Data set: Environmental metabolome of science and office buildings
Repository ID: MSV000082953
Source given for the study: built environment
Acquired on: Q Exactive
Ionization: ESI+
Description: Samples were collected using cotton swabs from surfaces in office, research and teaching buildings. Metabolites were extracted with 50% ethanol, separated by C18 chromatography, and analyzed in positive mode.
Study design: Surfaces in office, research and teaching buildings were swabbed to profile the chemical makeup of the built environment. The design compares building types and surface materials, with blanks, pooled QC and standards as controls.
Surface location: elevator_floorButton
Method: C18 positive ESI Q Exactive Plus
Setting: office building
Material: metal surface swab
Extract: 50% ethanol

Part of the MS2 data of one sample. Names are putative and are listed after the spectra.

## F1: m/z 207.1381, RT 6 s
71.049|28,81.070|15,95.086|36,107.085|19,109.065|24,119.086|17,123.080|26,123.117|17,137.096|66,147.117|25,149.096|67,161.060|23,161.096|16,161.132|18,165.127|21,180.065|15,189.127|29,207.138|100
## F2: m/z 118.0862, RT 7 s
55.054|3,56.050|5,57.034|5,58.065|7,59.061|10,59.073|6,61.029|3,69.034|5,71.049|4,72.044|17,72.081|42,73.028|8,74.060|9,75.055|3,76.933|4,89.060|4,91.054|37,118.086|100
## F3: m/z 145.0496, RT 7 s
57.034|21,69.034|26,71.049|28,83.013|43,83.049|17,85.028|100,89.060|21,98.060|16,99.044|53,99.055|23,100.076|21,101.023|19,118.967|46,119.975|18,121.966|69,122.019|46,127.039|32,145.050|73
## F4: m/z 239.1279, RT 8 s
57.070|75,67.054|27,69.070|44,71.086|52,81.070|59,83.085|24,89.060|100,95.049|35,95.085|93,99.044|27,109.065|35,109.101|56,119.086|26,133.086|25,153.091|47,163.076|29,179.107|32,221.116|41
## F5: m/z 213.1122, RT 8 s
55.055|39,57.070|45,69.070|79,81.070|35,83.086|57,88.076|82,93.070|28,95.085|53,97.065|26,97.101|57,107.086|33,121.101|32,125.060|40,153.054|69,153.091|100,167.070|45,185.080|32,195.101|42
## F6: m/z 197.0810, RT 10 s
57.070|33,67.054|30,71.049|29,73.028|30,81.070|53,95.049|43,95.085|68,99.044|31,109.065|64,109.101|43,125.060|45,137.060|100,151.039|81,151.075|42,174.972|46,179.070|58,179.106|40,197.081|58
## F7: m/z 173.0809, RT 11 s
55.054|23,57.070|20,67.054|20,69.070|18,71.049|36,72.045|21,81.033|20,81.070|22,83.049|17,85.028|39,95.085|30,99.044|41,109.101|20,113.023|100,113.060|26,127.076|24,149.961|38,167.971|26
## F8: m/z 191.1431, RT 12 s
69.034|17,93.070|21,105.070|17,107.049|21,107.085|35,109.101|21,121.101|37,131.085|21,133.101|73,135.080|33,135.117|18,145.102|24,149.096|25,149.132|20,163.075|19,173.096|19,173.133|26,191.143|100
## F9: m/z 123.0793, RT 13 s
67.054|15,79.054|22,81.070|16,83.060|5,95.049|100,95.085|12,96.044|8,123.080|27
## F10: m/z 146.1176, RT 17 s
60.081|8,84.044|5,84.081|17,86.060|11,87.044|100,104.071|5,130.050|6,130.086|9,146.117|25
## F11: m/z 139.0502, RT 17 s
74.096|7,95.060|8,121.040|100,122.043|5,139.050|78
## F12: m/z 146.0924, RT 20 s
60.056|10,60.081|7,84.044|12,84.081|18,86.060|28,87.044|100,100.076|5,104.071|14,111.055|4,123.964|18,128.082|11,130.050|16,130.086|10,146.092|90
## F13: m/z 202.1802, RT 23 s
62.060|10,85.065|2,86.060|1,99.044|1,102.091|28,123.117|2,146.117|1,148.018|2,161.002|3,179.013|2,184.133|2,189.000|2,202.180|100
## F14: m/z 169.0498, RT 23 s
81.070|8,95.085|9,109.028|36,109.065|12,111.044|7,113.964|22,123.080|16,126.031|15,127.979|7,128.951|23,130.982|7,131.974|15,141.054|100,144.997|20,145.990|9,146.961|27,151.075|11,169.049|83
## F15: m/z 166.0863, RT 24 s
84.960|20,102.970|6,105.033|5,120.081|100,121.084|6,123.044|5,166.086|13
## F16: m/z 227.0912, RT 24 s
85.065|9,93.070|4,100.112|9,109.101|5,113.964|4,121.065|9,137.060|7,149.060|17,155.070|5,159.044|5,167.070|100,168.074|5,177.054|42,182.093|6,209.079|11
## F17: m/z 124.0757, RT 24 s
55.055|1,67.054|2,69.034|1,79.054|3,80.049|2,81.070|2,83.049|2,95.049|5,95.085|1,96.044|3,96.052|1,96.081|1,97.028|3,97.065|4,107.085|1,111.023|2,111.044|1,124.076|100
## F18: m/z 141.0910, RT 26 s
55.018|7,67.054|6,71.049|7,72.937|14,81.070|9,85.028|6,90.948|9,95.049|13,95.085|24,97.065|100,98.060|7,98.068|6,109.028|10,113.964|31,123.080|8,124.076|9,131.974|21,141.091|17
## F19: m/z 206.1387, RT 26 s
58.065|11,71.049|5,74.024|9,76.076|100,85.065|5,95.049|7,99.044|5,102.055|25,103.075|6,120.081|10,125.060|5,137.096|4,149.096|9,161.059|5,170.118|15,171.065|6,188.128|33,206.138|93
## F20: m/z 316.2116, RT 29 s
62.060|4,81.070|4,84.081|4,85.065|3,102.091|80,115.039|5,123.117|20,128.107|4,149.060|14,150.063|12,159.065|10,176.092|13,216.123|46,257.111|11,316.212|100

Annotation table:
F1 (207.1381): Ion formula C13H19O2+; adduct and structure open. (p = 0.99).
Annotated peaks: 71.049 C4H7O+ | 81.070 C6H9+ | 95.086 C7H11+ | 107.085 C8H11+ | 109.065 C7H9O+ (loss of C6H10O) | 119.086 C9H11+ (loss of C4H8O2) | 123.080 C8H11O+ (loss of C5H8O) | 123.117 C9H15+ (loss of C4H4O2) | 137.096 C9H13O+ (loss of C4H6O) | 147.117 C11H15+ (loss of C2H4O2) | 149.096 C10H13O+ (loss of C3H6O) | 161.096 C11H13O+ (loss of C2H6O) | 161.132 C12H17+ (loss of CH2O2) | 165.127 C11H17O+ (loss of C2H2O) | 189.127 C13H17O+ (loss of H2O) | 207.138 precursor
Chance of each structure for C13H18O2 [M+H]+: 4-Oxo-b-ionone, CC(=O)C=CC1=C(C)C(=O)CCC1(C)C 11% | 3,5,5-trimethyl-4-(3-oxobutylidene)cyclohex-2-en-1-one, CC(=O)CC=C1C(C)=CC(=O)CC1(C)C 3% | other 86%
F2 (118.0862): Ion formula C5H12NO2+; adduct and structure open.
Annotated peaks: 55.054 C4H7+ (loss of CH5NO2) | 56.050 C3H6N+ (loss of C2H6O2) | 57.034 C3H5O+ (loss of C2H7NO) | 58.065 C3H8N+ (loss of C2H4O2) | 61.029 C2H5O2+ (loss of C3H7N) | 69.034 C4H5O+ (loss of CH7NO) | 71.049 C4H7O+ (loss of CH5NO) | 72.044 C3H6NO+ (loss of C2H6O) | 72.081 C4H10N+ (loss of CH2O2) | 73.028 C3H5O2+ (loss of C2H7N) | 74.060 C3H8NO+ (loss of C2H4O) | 89.060 C4H9O2+ (loss of CH3N) | 118.086 precursor
F3 (145.0496): Ion formula C6H9O4+; adduct and structure open.
Annotated peaks: 57.034 C3H5O+ (loss of C3H4O3) | 69.034 C4H5O+ (loss of C2H4O3) | 71.049 C4H7O+ (loss of C2H2O3) | 83.013 C4H3O2+ (loss of C2H6O2) | 83.049 C5H7O+ (loss of CH2O3) | 85.028 C4H5O2+ (loss of C2H4O2) | 89.060 C4H9O2+ (loss of C2O2) | 99.044 C5H7O2+ (loss of CH2O2) | 101.023 C4H5O3+ (loss of C2H4O) | 127.039 C6H7O3+ (loss of H2O) | 145.050 precursor
F4 (239.1279): Likely formula C13H18O4 ([M+H]+, ion C13H19O4+). (p = 0.92).
Annotated peaks: 57.070 C4H9+ | 67.054 C5H7+ | 69.070 C5H9+ | 71.086 C5H11+ | 81.070 C6H9+ | 83.085 C6H11+ | 89.060 C4H9O2+ | 95.049 C6H7O+ | 95.085 C7H11+ | 99.044 C5H7O2+ | 109.065 C7H9O+ | 109.101 C8H13+ | 119.086 C9H11+ | 133.086 C6H13O3+ | 153.091 C9H13O2+ (loss of C4H6O2) | 163.076 C10H11O2+ (loss of C3H8O2) | 179.107 C11H15O2+ (loss of C2H4O2) | 221.116 C13H17O3+ (loss of H2O)
F5 (213.1122): Likely formula C11H16O4 ([M+H]+, ion C11H17O4+).
Annotated peaks: 55.055 C4H7+ | 57.070 C4H9+ | 69.070 C5H9+ | 81.070 C6H9+ | 83.086 C6H11+ | 93.070 C7H9+ | 95.085 C7H11+ | 97.065 C6H9O+ | 97.101 C7H13+ | 107.086 C8H11+ | 121.101 C9H13+ (loss of C2H4O4) | 125.060 C7H9O2+ (loss of C4H8O2) | 153.054 C8H9O3+ (loss of C3H8O) | 153.091 C9H13O2+ (loss of C2H4O2) | 167.070 C9H11O3+ (loss of C2H6O) | 185.080 C9H13O4+ (loss of C2H4) | 195.101 C11H15O3+ (loss of H2O)
F6 (197.0810): Likely formula C10H12O4 ([M+H]+, ion C10H13O4+).
Annotated peaks: 57.070 C4H9+ | 67.054 C5H7+ | 71.049 C4H7O+ | 73.028 C3H5O2+ | 81.070 C6H9+ | 95.049 C6H7O+ | 95.085 C7H11+ | 99.044 C5H7O2+ (loss of C5H6O2) | 109.065 C7H9O+ (loss of C3H4O3) | 109.101 C8H13+ (loss of C2O4) | 125.060 C7H9O2+ (loss of C3H4O2) | 137.060 C8H9O2+ (loss of C2H4O2) | 151.039 C8H7O3+ (loss of C2H6O) | 151.075 C9H11O2+ (loss of CH2O2) | 179.070 C10H11O3+ (loss of H2O) | 197.081 precursor
F7 (173.0809): Ion formula C8H13O4+; adduct and structure open.
Annotated peaks: 55.054 C4H7+ | 57.070 C4H9+ | 67.054 C5H7+ | 69.070 C5H9+ | 71.049 C4H7O+ | 81.033 C5H5O+ (loss of C3H8O3) | 81.070 C6H9+ (loss of C2H4O4) | 83.049 C5H7O+ (loss of C3H6O3) | 85.028 C4H5O2+ (loss of C4H8O2) | 95.085 C7H11+ (loss of CH2O4) | 99.044 C5H7O2+ (loss of C3H6O2) | 113.023 C5H5O3+ (loss of C3H8O) | 113.060 C6H9O2+ (loss of C2H4O2) | 127.076 C7H11O2+ (loss of CH2O2)
F8 (191.1431): Level 4: C13H19O+.
Annotated peaks: 69.034 C4H5O+ | 93.070 C7H9+ (loss of C6H10O) | 105.070 C8H9+ (loss of C5H10O) | 107.049 C7H7O+ (loss of C6H12) | 107.085 C8H11+ (loss of C5H8O) | 109.101 C8H13+ (loss of C5H6O) | 121.101 C9H13+ (loss of C4H6O) | 131.085 C10H11+ (loss of C3H8O) | 133.101 C10H13+ (loss of C3H6O) | 135.080 C9H11O+ (loss of C4H8) | 135.117 C10H15+ (loss of C3H4O) | 145.102 C11H13+ (loss of C2H6O) | 149.096 C10H13O+ (loss of C3H6) | 149.132 C11H17+ (loss of C2H2O) | 173.133 C13H17+ (loss of H2O) | 191.143 precursor
F9 (123.0793): Ion formula C8H11O+; adduct and structure open. (p = 0.92).
Annotated peaks: 67.054 C5H7+ (loss of C3H4O) | 79.054 C6H7+ (loss of C2H4O) | 81.070 C6H9+ (loss of C2H2O) | 95.049 C6H7O+ (loss of C2H4) | 95.085 C7H11+ (loss of CO) | 123.080 precursor
F10 (146.1176): Ion formula C7H16NO2+; adduct and structure open.
Annotated peaks: 60.081 C3H10N+ (loss of C4H6O2) | 84.044 C4H6NO+ (loss of C3H10O) | 84.081 C5H10N+ (loss of C2H6O2) | 86.060 C4H8NO+ (loss of C3H8O) | 87.044 C4H7O2+ (loss of C3H9N) | 104.071 C4H10NO2+ (loss of C3H6) | 130.086 C6H12NO2+ (loss of CH4) | 146.117 precursor
F11 (139.0502): Best structure, with high confidence: Urocanic acid, O=C(O)C=Cc1cnc[nH]1 (C6H6N2O2, [M+H]+). Class: Azoles. (p = 0.91).
Annotated peaks: 95.060 C5H7N2+ (loss of CO2) | 121.040 C6H5N2O+ (loss of H2O) | 139.050 precursor
Chance of each structure for C6H6N2O2 [M+H]+: Urocanic acid, O=C(O)C=Cc1cnc[nH]1 91% | 2-(1H-pyrimidin-6-ylidene)acetic acid, O=C(O)C=C1C=CN=CN1 4% | other 5%
F12 (146.0924): Formula C5H11N3O2, ion [M+H]+. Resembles 4-guanidinobutanoic acid (NC(N)=NCCCC(=O)O) but not peak for peak; possibly an isomer.
Annotated peaks: 60.081 C3H10N+ (loss of C2H2N2O2) | 86.060 C4H8NO+ (loss of CH4N2O) | 87.044 C4H7O2+ (loss of CH5N3) | 104.071 C4H10NO2+ (loss of CH2N2) | 111.055 C5H7N2O+ (loss of H2O + NH3) | 128.082 C5H10N3O+ (loss of H2O) | 146.092 precursor
F13 (202.1802): Level 3: C11H23NO2 | [M+H]+ | 4-Hydroxy-1-(2-hydroxyethyl)-2,2,6,6-tetramethylpiperidine or isomer | CC1(C)CC(O)CC(C)(C)N1CCO.
Annotated peaks: 62.060 C2H8NO+ | 85.065 C5H9O+ | 102.091 C5H12NO+ | 123.117 C9H15+ (loss of C2H9NO2) | 146.117 C7H16NO2+ (loss of C4H8) | 202.180 precursor
F14 (169.0498): Likely formula C8H8O4 ([M+H]+, ion C8H9O4+).
Annotated peaks: 81.070 C6H9+ (loss of C2O4) | 109.028 C6H5O2+ (loss of C2H4O2) | 111.044 C6H7O2+ (loss of C2H2O2) | 126.031 C6H6O3+• | 141.054 C7H9O3+ (loss of CO) | 169.049 precursor
Chance of each structure for C8H8O4 [M+H]+: 2,6-Dimethoxyquinone, COC1=CC(=O)C=C(OC)C1=O 9% | 2,5-dihydroxy-4-methoxybenzaldehyde, COc1cc(O)c(C=O)cc1O 5% | other 86%
F15 (166.0863): Ion formula C9H12NO2+; adduct and structure open. Class: Carboxylic acids and derivatives.
Annotated peaks: 105.033 C7H5O+ (loss of C2H7NO) | 120.081 C8H10N+ (loss of CH2O2) | 123.044 C7H7O2+ (loss of C2H5N) | 166.086 precursor
F16 (227.0912): Likely formula C11H14O5 ([M+H]+, ion C11H15O5+).
Annotated peaks: 85.065 C5H9O+ | 93.070 C7H9+ | 109.101 C8H13+ | 121.065 C8H9O+ | 137.060 C8H9O2+ (loss of C3H6O3) | 149.060 C9H9O2+ (loss of C2H6O3) | 155.070 C8H11O3+ (loss of C3H4O2) | 159.044 C10H7O2+ (loss of CH8O3) | 167.070 C9H11O3+ (loss of C2H4O2) | 177.054 C10H9O3+ (loss of CH6O2)
F17 (124.0757): Ion formula C7H10NO+; adduct and structure open. (p = 0.97).
Annotated peaks: 55.055 C4H7+ (loss of C3H3NO) | 67.054 C5H7+ (loss of C2H3NO) | 69.034 C4H5O+ (loss of C3H5N) | 79.054 C6H7+ (loss of CH3NO) | 80.049 C5H6N+ (loss of C2H4O) | 81.070 C6H9+ (loss of HNCO) | 83.049 C5H7O+ (loss of C2H3N) | 95.049 C6H7O+ (loss of CH3N) | 96.044 C5H6NO+ (loss of C2H4) | 96.081 C6H10N+ (loss of CO) | 97.065 C6H9O+ (loss of HCN) | 124.076 precursor
F18 (141.0910): Ion formula C8H13O2+; adduct and structure open.
Annotated peaks: 55.018 C3H3O+ (loss of C5H10O) | 67.054 C5H7+ (loss of C3H6O2) | 71.049 C4H7O+ (loss of C4H6O) | 81.070 C6H9+ (loss of C2H4O2) | 85.028 C4H5O2+ (loss of C4H8) | 95.049 C6H7O+ (loss of C2H6O) | 95.085 C7H11+ (loss of CH2O2) | 97.065 C6H9O+ (loss of C2H4O) | 123.080 C8H11O+ (loss of H2O) | 141.091 precursor
F19 (206.1387): Formula C9H19NO4, ion [M+H]+. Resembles Dexpanthenol (CC(C)(CO)C(O)C(=O)NCCCO) but not peak for peak; possibly an isomer.
Annotated peaks: 58.065 C3H8N+ | 74.024 C2H4NO2+ | 76.076 C3H10NO+ | 85.065 C5H9O+ | 95.049 C6H7O+ | 102.055 C4H8NO2+ | 103.075 C5H11O2+ | 170.118 C9H16NO2+ (loss of 2 H2O) | 188.128 C9H18NO3+ (loss of H2O) | 206.138 precursor
F20 (316.2116): Likely formula C16H29NO5 ([M+H]+, ion C16H30NO5+).
Annotated peaks: 62.060 C2H8NO+ | 81.070 C6H9+ | 84.081 C5H10N+ | 85.065 C5H9O+ | 102.091 C5H12NO+ | 115.039 C5H7O3+ | 123.117 C9H15+ | 128.107 C7H14NO+ | 149.060 C9H9O2+ | 159.065 C7H11O4+ | 176.092 C7H14NO4+ | 216.123 C10H18NO4+ | 316.212 precursor
Chance of each structure for C16H29NO5 [M+H]+: COC(=O)CCC(=O)OCCN1C(C)(C)CC(O)CC1(C)C 44% | C=C(CC(=O)OC)OOCCN1C(C)(C)CC(O)CC1(C)C 16% | COC(=O)CCC(=O)OCCN1C(C)(C)CCC(O)C1(C)C 6% | other 34%
